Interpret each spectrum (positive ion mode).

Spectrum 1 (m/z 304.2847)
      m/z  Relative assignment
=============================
  85.1023       1.2
  87.0451       1.3
  88.0763       6.8 C4H10NO+
  90.9773       7.1
 101.0614       4.6
 113.0604       1.1
 118.0871       2.0 C5H12NO2+
 122.0828       7.9
 186.1151       5.7
 256.2631      35.1 C16H34NO+ loss of CH4O2
 257.2663       9.2
 286.2769       1.7 C17H36NO2+ loss of H2O
 304.2845     100.0 C17H38NO3+ precursor
Assignment: Ion formula C17H38NO3+; adduct and structure open. Eluted at 4.8 min.

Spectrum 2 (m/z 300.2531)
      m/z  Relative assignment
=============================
  80.9788       5.2
  81.0711      19.3   C6H9+
  83.0869      19.3
  85.0659       7.4  C5H9O+
  88.0723       4.9
  88.0771      23.8
  95.0871      33.0
  97.1026       8.9
  99.0820       5.3
 105.0710       5.2   C8H9+
 106.0877      22.0
 107.0870       8.1
 109.1028      23.2
 113.0600     100.0 C6H9O2+
 119.0870       7.0  C9H11+
 121.1027      11.0
 123.1183       9.1
 135.1183       9.5 C10H15+
 147.1186       5.2
 149.1341       6.4
 179.0221       4.7
 196.8828       5.8
 237.1865       7.8 C15H25O2+ loss of C2H9NO
 239.2005      62.1 C15H27O2+ loss of C2H7NO
 263.2048      27.4
 282.2816       5.9
 283.1740       7.5
 284.2976       5.5
Assignment: Ion formula C17H34NO3+; adduct and structure open. Eluted at 5.0 min.

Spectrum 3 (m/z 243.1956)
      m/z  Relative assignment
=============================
  81.0705       9.8   C6H9+
  83.0862     100.0  C6H11+
  84.0904       4.4
  85.0655       9.1  C5H9O+
  95.0859      15.0  C7H11+
  97.1017      10.4  C7H13+
 107.0859       5.7  C8H11+
 109.1015      16.3  C8H13+
 114.0930       4.1
 119.0871       3.2
 121.1031       4.5
 123.1171       9.3  C9H15+
 133.1031       6.1
 135.1189       3.5
 155.1067       9.3 C9H15O2+ loss of C5H12O
 163.1506       3.2
 179.1801       6.3 C13H23+ loss of CH2O2 + H2O
 189.1639      11.2 C14H21+ loss of 3 H2O
 197.1931       4.0
 207.1773       3.1
 225.1879       3.1
 227.1311       4.0
 243.1955      15.9 C14H27O3+ precursor
Assignment: Ion C14H27O3+, likely [M+H]+ of C14H26O3; structure open. Eluted at 4.9 min.

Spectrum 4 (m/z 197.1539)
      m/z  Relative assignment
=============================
  81.0704      13.6   C6H9+
  83.0869       8.9
  84.9610       3.5
  85.0290     100.0 C4H5O2+
  85.0659       3.4
  91.0553       3.0
  95.0871      19.3
  97.1026       9.2
 100.0773       7.7
 106.9930       3.0
 107.0869       3.7
 109.1016      13.8 C8H13+ loss of C4H8O2
 113.0613       8.1
 123.0818       6.2 C8H11O+ loss of C4H10O
 125.0039       7.1
 125.0979      17.6
 126.1008       3.1
 130.0864      43.7
 137.1343       3.3
 140.0706      46.8
 150.0552      13.4
 151.0602       6.3
 151.1504       8.8
 178.0523       8.8
 179.0558       9.4
 179.1430      16.0 C12H19O+ loss of H2O
 197.1566      37.6 C12H21O2+ precursor
Assignment: Ion formula C12H21O2+; adduct and structure open. Eluted at 4.7 min.

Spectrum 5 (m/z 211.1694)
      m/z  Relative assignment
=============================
  81.0705      29.0   C6H9+
  83.0861      22.5  C6H11+
  85.0290     100.0 C4H5O2+
  85.0662       9.0
  91.0556       8.9
  93.0707      13.9   C7H9+
  95.0860      49.9  C7H11+
  97.0653      58.2  C6H9O+
  97.1017      22.8  C7H13+
  99.0445      29.3 C5H7O2+
 101.0977      10.1
 105.0350       7.4
 107.0861      12.7  C8H11+
 109.0663       9.5
 109.1016      39.4  C8H13+
 111.0810      13.9 C7H11O+
 113.0601      13.4 C6H9O2+ loss of C7H14
 113.0977      24.0
 115.1120      60.9 C7H15O+ loss of C6H8O
 121.1017      11.0 C9H13+ loss of C4H10O2
 123.0822      13.3
 123.1171      18.6 C9H15+ loss of C4H8O2
 127.0759      17.4 C7H11O2+ loss of C6H12
 130.0864      28.7
 133.1030       7.1
 135.1172      11.7 C10H15+ loss of C3H8O2
 137.0979      13.9
 151.1136       6.8
 151.1498       8.3
 165.1640      19.4 C12H21+ loss of CH2O2
 175.1500       9.8
 177.1662       7.6
 193.1588      47.2 C13H21O+ loss of H2O
 194.1648       6.9
 195.1772       6.8
 211.1692      92.3 C13H23O2+ precursor
Assignment: Ion formula C13H23O2+; adduct and structure open. Eluted at 5.1 min.

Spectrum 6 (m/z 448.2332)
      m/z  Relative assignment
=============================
  81.0341       3.2
 111.0456       3.1
 129.0547       3.6
 133.0649     100.0  C9H9O+
 134.0683      11.1
 151.0754       4.3 C9H11O2+
 155.0702       4.8 C8H11O3+
 279.1223       7.2 C15H19O5+
 297.1329      25.2 C15H21O6+
 298.1367       5.4
 433.2065       5.5
Assignment: Ion C24H34NO7+, likely [M+NH4]+ of C24H30O7; structure open. Class: Benzene and substituted derivatives. Eluted at 4.6 min.

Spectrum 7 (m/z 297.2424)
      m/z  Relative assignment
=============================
  79.0556      15.8
  81.0706      75.0   C6H9+
  83.0502       8.7  C5H7O+
  83.0869      24.9
  85.1018      48.2  C6H13+
  91.0554      12.0   C7H7+
  93.0704      39.5   C7H9+
  95.0861     100.0  C7H11+
  97.0663      17.2
  97.1027      22.4
 107.0860      42.9  C8H11+
 109.1015      63.8  C8H13+
 111.0817       8.6 C7H11O+
 113.0964      47.9 C7H13O+
 119.0871      16.9
 121.1016      41.7  C9H13+
 123.1171      39.5  C9H15+
 127.1135      27.2
 133.0666      23.0
 133.1014      44.4 C10H13+
 135.1169      58.2 C10H15+
 137.1342      14.5
 145.1022       8.3 C11H13+
 147.1186      16.1
 149.1328      35.1 C11H17+
 153.1290      17.4
 181.1604       9.3 C12H21O+
 223.2071       9.4 C15H27O+ loss of C3H6O2
 251.2048      19.0
 261.2256      23.4
 263.2011      31.1 C17H27O2+ loss of CH6O
 279.2024      18.3
 279.2316      99.0 C18H31O2+ loss of H2O
 280.2396      28.0
 283.0335       8.9
 297.2462      13.7 C18H33O3+ precursor
Assignment: Ion formula C18H33O3+; adduct and structure open. Eluted at 5.0 min.

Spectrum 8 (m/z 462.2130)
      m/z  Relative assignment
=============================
  83.0502       5.1  C5H7O+
 107.0868       3.9
 111.0455       7.8
 119.0858     100.0  C9H11+
 120.0905      13.3
 123.1180       4.0
 129.0558       8.3 C6H9O3+
 133.0650      24.3  C9H9O+
 135.0806      17.4 C9H11O+
 147.0657      19.7 C6H11O4+
 149.0620      12.6
 165.0571       8.3
 167.0718       3.4
 311.1149       4.7 C15H19O7+
Assignment: Ion C24H32NO8+, likely [M+NH4]+ of C24H28O8; structure open. Eluted at 4.0 min.

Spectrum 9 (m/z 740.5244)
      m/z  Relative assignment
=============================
  79.0554      11.8   C6H7+
  81.0713      60.7
  83.0866       5.7  C6H11+
  87.0063       4.7
  91.0548       5.4   C7H7+
  93.0712      13.0   C7H9+
  95.0870      32.1
 107.0867       7.0  C8H11+
 109.1023       9.5  C8H13+
 121.1019       8.8  C9H13+
 123.1181      11.3  C9H15+
 133.1027       5.7 C10H13+
 153.1517       5.5
 163.1496       5.7 C12H19+
 218.2431       5.8
 263.2396       6.5 C18H31O+
 306.2835      11.3
 314.2457       5.9
 329.3315       6.2
 347.8542       6.1
 432.3882       6.0
 534.1793       7.2
 551.5182       6.6 C39H67O+
 599.5018     100.0
 600.5034      52.3 C38H66NO4+
 601.5240      13.2 C39H69O4+
Assignment: phosphatidylethanolamine; PE 36:4; C41H74NO8P; [M+H]+. Sum composition; the individual chains are not resolved. Eluted at 4.4 min.

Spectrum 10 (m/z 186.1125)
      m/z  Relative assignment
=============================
  83.0869       5.3
  84.0458       4.7
  84.9604       8.7
  86.0615       5.5
  87.0446      61.3 C4H7O2+ loss of C5H9NO
  88.0221      19.4
  90.9492       5.1
  96.0539       3.9
 101.0601     100.0 C5H9O2+ loss of C4H7NO
 102.0635       7.6
 105.0339      15.8 C7H5O+ loss of C2H11NO2
 105.9364       3.8
 106.0372      44.4
 107.0400      31.1
 108.0423       3.4
 119.9766       4.1
 123.9470       3.6
 128.9521       3.6
 142.0551       3.7
 146.9628       3.6
 163.0048       4.3
 163.9406       6.9
 181.9535       4.6
 186.1124      36.3 C9H16NO3+ precursor
Assignment: Ion formula C9H16NO3+; adduct and structure open. Eluted at 4.8 min.

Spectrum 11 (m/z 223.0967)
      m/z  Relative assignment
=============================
 113.9640       7.0
 119.0508       3.8
 141.9587       5.7
 149.0234     100.0 C8H5O3+ loss of C4H10O
 150.0267      10.2
 155.9768      16.5
 156.9847       4.4
 159.9692       6.3
 174.9958       3.5
 177.0572      20.7
 177.9590       9.0
 179.1461       3.2
 200.9722      14.0
Assignment: Diethyl phthalate, CCOC(=O)c1ccccc1C(=O)OCC; C12H14O4, [M+H]+. No standard was run. Eluted at 4.4 min.
Ranked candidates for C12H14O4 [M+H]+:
- 0.94 Diethyl phthalate, CCOC(=O)c1ccccc1C(=O)OCC
- 0.06 not listed

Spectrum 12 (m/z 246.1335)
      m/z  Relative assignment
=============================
  86.0612       4.7 C4H8NO+
  87.0446     100.0 C4H7O2+
  88.0484       3.3
 100.0773       3.3
 101.0601      49.0 C5H9O2+
 114.0929      15.9
 124.0872      21.7
 130.0877       3.6
 172.0968      50.5 C8H14NO3+ loss of C3H6O2
 173.1022       5.2
 186.1124      36.9 C9H16NO3+ loss of C2H4O2
 187.1179       4.0
Assignment: Ion C11H20NO5+, likely [M+H]+ of C11H19NO5; structure open. Class: Carboxylic acids and derivatives. Eluted at 3.9 min.
Ranked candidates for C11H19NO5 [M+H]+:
- 0.14 CCC(=O)OCCN(CCOC(C)=O)C(C)=O (in silico)
- 0.05 CCC(=O)N(CCOC(C)=O)CCOC(C)=O (in silico)
- 0.81 not listed

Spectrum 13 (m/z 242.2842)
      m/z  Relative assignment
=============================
 100.0771       0.6
 100.1134       1.1 C6H14N+
 113.0690       0.5
 121.1026       0.5
 130.1605       0.6 C8H20N+
 142.1591      11.4 C9H20N+
 143.1635       1.1
 161.1339       0.7
 179.1446       0.6
 184.2080       2.0
 186.2218       7.3 C12H28N+ loss of C4H8
 197.0141       0.8
 207.1403       0.8
 218.0912       0.5
 225.1509       0.6
 226.1820       1.8
 226.2188       1.1
 242.2840     100.0 C16H36N+ precursor
Assignment: Tetrabutylammonium, CCCC[N+](CCCC)(CCCC)CCCC; C16H36N, [M]+. No standard was run. Class: Organonitrogen compounds. Eluted at 3.8 min.
Ranked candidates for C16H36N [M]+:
- 0.93 Tetrabutylammonium, CCCC[N+](CCCC)(CCCC)CCCC
- 0.07 not listed

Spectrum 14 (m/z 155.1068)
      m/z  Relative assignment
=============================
  83.0862     100.0 C6H11+ loss of C3H4O2
  84.0894       7.6
  90.9481       7.3
 113.9640      27.8
 131.9743      15.6
Assignment: Ion formula C9H15O2+; adduct and structure open. Eluted at 4.8 min.
Ranked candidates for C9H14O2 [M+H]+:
- 0.21 [(E)-hex-3-enyl] prop-2-enoate, C=CC(=O)OCCC=CCC
- 0.79 not listed

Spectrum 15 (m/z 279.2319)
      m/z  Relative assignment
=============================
  79.0554       4.0   C6H7+
  81.0706      31.8   C6H9+
  83.0870       8.3
  85.0663       7.7
  85.1018      14.9  C6H13+
  87.0454      10.5
  91.0556       8.0
  93.0713      10.5
  95.0861      33.5  C7H11+
  97.1025       3.2
 105.0711       6.5   C8H9+
 107.0871      17.5
 109.1015      24.6  C8H13+
 111.0815       3.5
 113.0611       3.5
 113.0979      14.8
 119.0868       4.2  C9H11+
 121.1014      13.3  C9H13+
 123.1173      16.4  C9H15+
 127.1132       3.6
 133.0650     100.0  C9H9O+
 133.1031      16.4
 135.1170      12.4 C10H15+
 137.1339       3.6
 149.0234      34.1
 149.1347       9.1
 151.1140       7.0
 159.1184       3.2
 163.1508       3.8
 172.0968      16.1
 219.0599       4.0
 235.1723       6.9
 235.2093       3.5
 261.1895       4.0
 261.2249       3.8
 263.2014      15.1 C17H27O2+ loss of CH4
Assignment: Ion formula C18H31O2+; adduct and structure open. Eluted at 5.1 min.

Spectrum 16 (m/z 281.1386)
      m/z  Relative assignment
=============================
  81.0342       4.0
  83.0498      10.3  C5H7O+
  85.0289      11.3 C4H5O2+
  87.0455       3.3
  91.0394       6.0 C3H7O3+
  91.0556       3.3
  99.0456       3.1
 107.0859      49.0  C8H11+
 108.0895       4.7
 111.0457       9.7
 119.0858       9.0  C9H11+
 129.0548       9.1 C6H9O3+
 135.0805     100.0 C9H11O+
 136.0839      10.5
 147.0654       7.9 C6H11O4+
Assignment: Ion formula C15H21O5+; adduct and structure open. Eluted at 4.9 min.
Ranked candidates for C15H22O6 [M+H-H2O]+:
- 0.09 Cc1ccc(C2OC(CO)C(O)C(C(O)CO)O2)cc1C
- 0.05 Cc1ccc(C2OCC(O)C(C(O)C(O)CO)O2)c(C)c1
- 0.86 not listed

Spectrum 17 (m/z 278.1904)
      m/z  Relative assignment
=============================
  84.0813       8.0 C5H10N+
  87.0446       1.3
  91.0547      31.3   C7H7+
  92.0580       2.8
 105.0702      26.9   C8H9+
 106.0736       2.7
 117.0701      26.7   C9H9+
 118.0735       2.6
 129.0699       2.6  C10H9+
 155.0854       7.9 C12H11+
 156.0886       1.4
 172.0966       1.7
 178.0775       2.9
 179.0853       3.1 C14H11+ loss of C6H13N
 191.0854      13.7 C15H11+ loss of C5H13N
 192.0893       2.8
 193.1012       1.4
 204.0932       1.8
 205.1010       6.5 C16H13+ loss of C4H11N
 218.1089       7.2 C17H14+•
 219.1127       1.4
 233.1323      42.2 C18H17+ loss of C2H7N
 234.1357       9.6
 278.1902     100.0 C20H24N+ precursor
Assignment: Ion formula C20H24N+; adduct and structure open. Class: Dibenzocycloheptenes. Eluted at 3.8 min.

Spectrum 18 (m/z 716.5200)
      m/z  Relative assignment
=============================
  81.0713      25.3
  81.9904       4.0
  83.0872       5.3
  85.1025       6.2  C6H13+
  95.0861      33.2  C7H11+
 109.1030      20.2
 121.0709       4.0
 121.1026       8.5  C9H13+
 267.0289       4.5
 306.2840       5.9
 575.5034     100.0 C37H67O4+
 576.5053      55.2
 577.5231      17.4 C37H69O4+
Assignment: Level 3: PE 34:2 | C39H74NO8P | [M+H]+. Eluted at 4.0 min.

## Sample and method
Mass spectrometer: Q-Exactive
Sample: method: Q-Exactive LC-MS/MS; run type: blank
Project: 3D-Maize I
MassIVE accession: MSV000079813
